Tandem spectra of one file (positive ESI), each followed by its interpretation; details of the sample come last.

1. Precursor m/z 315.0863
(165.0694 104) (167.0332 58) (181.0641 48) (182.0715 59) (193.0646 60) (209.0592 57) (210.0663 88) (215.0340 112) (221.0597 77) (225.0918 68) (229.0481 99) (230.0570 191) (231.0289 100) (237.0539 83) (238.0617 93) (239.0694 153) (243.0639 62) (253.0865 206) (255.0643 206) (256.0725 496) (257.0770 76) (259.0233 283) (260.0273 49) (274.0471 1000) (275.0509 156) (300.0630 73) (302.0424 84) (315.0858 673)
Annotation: C17H15O6+; most likely C17H14O6 as [M+H]+. No structure assigned. Elutes at 5.4 min.
Candidates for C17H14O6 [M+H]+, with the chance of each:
  8% COc1cc2ccc3cc(O)cc(C(=O)O)c3c2c(O)c1OC
  6% C=CCOc1ccc2c(c1)oc(=O)c1c(C)c(C(=O)OC)oc12
  4% COc1ccc2c(c1)c(=O)oc1c(C)c(OCC(=O)O)ccc12
  82% other
Peaks:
  165.0694: C13H9+
  167.0332: C8H7O4+
  181.0641: C13H9O+
  193.0646: C14H9O+
  209.0592: C14H9O2+
  215.0340: C12H7O4+
  221.0597: C15H9O2+
  225.0918: C15H13O2+
  230.0570: C13H10O4+•
  231.0289: C12H7O5+
  237.0539: C15H9O3+
  239.0694: C15H11O3+
  253.0865: C16H13O3+
  255.0643: C15H11O4+
  256.0725: C15H12O4+•
  259.0233: C13H7O6+
  274.0471: C14H10O6+•
  315.0858: precursor

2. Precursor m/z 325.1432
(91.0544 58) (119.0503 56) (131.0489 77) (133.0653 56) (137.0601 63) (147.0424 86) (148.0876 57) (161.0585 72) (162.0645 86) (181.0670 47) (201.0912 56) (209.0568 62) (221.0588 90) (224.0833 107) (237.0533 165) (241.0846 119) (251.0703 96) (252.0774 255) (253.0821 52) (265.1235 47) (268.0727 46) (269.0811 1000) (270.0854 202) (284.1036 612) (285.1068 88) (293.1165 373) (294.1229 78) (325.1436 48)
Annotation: Composition C20H21O4+; not identified further. Elutes at 5.8 min.
Peaks:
  91.0544: C7H7+
  131.0489: C9H7O+
  133.0653: C9H9O+
  137.0601: C8H9O2+
  201.0912: C13H13O2+
  221.0588: C15H9O2+
  224.0833: C15H12O2+•
  251.0703: C16H11O3+
  252.0774: C16H12O3+•
  269.0811: C16H13O4+
  284.1036: C17H16O4+•
  293.1165: C19H17O3+
  325.1436: precursor

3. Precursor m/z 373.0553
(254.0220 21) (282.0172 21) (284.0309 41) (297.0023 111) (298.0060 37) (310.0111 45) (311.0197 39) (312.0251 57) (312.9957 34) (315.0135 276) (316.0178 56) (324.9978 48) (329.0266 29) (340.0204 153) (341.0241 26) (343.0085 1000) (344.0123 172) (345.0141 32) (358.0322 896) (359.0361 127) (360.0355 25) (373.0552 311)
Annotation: C18H13O9+; most likely C18H12O9 as [M+H]+. No structure assigned. Elutes at 5.7 min.
Candidates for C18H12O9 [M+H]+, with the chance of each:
  19% COc1c(OC)c2oc(=O)c3cc4c(c5oc(=O)c(c1OC)c2c53)OCO4
  5% COc1cc2c(=O)oc3c4c(c(OC)c5c(=O)oc(c1OC)c2c35)OCO4 (in silico)
  76% other
Peaks:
  358.0322: C17H10O9+•
  373.0552: precursor

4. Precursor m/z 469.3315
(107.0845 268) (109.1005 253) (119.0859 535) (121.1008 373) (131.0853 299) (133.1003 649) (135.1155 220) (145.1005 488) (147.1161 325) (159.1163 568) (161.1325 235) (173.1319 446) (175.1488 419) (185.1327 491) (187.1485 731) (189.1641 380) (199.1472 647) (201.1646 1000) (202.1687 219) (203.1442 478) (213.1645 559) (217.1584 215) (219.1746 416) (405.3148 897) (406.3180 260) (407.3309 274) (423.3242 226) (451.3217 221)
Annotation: Composition C30H45O4+; not identified further. Elutes at 5.4 min.
Peaks:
  107.0845: C8H11+
  109.1005: C8H13+
  119.0859: C9H11+
  121.1008: C9H13+
  131.0853: C10H11+
  133.1003: C10H13+
  145.1005: C11H13+
  147.1161: C11H15+
  159.1163: C12H15+
  161.1325: C12H17+
  173.1319: C13H17+
  175.1488: C13H19+
  185.1327: C14H17+
  187.1485: C14H19+
  189.1641: C14H21+
  199.1472: C15H19+
  201.1646: C15H21+
  213.1645: C16H21+
  217.1584: C15H21O+
  219.1746: C15H23O+
  405.3148: C29H41O+
  407.3309: C29H43O+
  423.3242: C29H43O2+
  451.3217: C30H43O3+

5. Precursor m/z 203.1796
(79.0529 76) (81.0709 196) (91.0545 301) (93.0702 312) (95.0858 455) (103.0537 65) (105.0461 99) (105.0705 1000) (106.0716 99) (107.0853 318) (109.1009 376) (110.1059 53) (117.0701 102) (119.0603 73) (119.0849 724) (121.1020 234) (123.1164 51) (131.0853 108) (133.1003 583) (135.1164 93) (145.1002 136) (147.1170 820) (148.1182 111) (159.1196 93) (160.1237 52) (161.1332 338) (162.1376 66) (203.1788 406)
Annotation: Composition C15H23+; not identified further. Elutes at 5.6 min.
Peaks:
  91.0545: C7H7+
  93.0702: C7H9+
  95.0858: C7H11+
  103.0537: C8H7+
  105.0705: C8H9+
  107.0853: C8H11+
  109.1009: C8H13+
  117.0701: C9H9+
  119.0849: C9H11+
  121.1020: C9H13+
  123.1164: C9H15+
  131.0853: C10H11+
  133.1003: C10H13+
  135.1164: C10H15+
  145.1002: C11H13+
  147.1170: C11H15+
  161.1332: C12H17+
  203.1788: precursor

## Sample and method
Source given for the study: food metagenome
Instrument: maXis
Sample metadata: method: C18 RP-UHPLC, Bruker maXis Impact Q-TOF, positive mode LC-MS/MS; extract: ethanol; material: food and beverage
Study: Global Foodomics dataset 3500
Repository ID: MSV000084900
